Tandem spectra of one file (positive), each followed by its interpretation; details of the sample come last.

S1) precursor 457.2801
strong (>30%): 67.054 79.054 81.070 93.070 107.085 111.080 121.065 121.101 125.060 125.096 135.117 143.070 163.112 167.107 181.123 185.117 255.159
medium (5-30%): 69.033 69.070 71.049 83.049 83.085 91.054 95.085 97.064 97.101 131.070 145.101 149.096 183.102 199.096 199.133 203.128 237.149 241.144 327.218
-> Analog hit: Bonactin | CCC(O)CC1CCC(C(C)C(=O)OC(C)CC2CCC(C(C)C(=O)O)O2)O1 | [M+H]+ | delta +56.0262 | +C3H4O. Formula C24H40O8, [M+H]+. The link is tentative. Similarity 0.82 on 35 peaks. Elutes at 7.9 min.
Peak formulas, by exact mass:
255.159: C14H23O4+
237.149: C14H21O3+
199.133: C11H19O3+
199.096: C10H15O4+
185.117: C10H17O3+
181.123: C11H17O2+
167.107: C10H15O2+
163.112: C11H15O+
149.096: C10H13O+
145.101: C11H13+
143.070: C7H11O3+
135.117: C10H15+
131.070: C6H11O3+
125.096: C8H13O+
125.060: C7H9O2+
121.101: C9H13+
121.065: C8H9O+
111.080: C7H11O+
107.085: C8H11+
97.101: C7H13+
97.064: C6H9O+
95.085: C7H11+
93.070: C7H9+
91.054: C7H7+
83.085: C6H11+
83.049: C5H7O+
81.070: C6H9+
79.054: C6H7+
71.049: C4H7O+
69.070: C5H9+
69.033: C4H5O+
67.054: C5H7+

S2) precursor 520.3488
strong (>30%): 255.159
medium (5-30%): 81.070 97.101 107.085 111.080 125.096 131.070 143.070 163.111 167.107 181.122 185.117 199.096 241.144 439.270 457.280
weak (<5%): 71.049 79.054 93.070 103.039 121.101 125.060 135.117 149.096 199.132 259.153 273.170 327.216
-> Likely formula C26H46O9 ([M+NH4]+, ion C26H50NO9+). Confidence 0.99. Elutes at 7.9 min.
Peak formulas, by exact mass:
457.280: C24H41O8+ (loss of C2H9NO)
439.270: C24H39O7+ (loss of C2H11NO2)
255.159: C14H23O4+
241.144: C13H21O4+
199.096: C10H15O4+
185.117: C10H17O3+
181.122: C11H17O2+
167.107: C10H15O2+
163.111: C11H15O+
143.070: C7H11O3+
131.070: C6H11O3+
125.096: C8H13O+
125.060: C7H9O2+
121.101: C9H13+
111.080: C7H11O+
107.085: C8H11+
97.101: C7H13+
93.070: C7H9+
81.070: C6H9+

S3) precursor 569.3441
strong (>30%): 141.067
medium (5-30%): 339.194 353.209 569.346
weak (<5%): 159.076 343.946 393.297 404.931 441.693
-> Unknown. Elutes at 7.9 min.

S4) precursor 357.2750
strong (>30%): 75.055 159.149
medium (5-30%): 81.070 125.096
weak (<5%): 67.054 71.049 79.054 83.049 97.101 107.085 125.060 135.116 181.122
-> Best ion formula, uncertain: C19H37N2O4+. Confidence 0.71. Elutes at 8.0 min.
Peak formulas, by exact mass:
159.149: C8H19N2O+ (loss of C11H18O3)
125.096: C8H13O+
107.085: C8H11+
97.101: C7H13+
81.070: C6H9+
75.055: C2H7N2O+
67.054: C5H7+

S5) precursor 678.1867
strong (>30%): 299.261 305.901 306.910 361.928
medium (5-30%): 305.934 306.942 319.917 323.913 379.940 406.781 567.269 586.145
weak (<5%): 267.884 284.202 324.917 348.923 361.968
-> Unknown. Elutes at 8.0 min.

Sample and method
Organism or sample type: Amycolatopsis japonicum
MS platform: Orbitrap ID-X
Study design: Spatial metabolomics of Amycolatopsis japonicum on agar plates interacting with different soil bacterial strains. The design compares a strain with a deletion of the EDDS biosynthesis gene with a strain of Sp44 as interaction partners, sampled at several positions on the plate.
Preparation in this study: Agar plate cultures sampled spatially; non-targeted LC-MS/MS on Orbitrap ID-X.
Setting: agar plate
Title: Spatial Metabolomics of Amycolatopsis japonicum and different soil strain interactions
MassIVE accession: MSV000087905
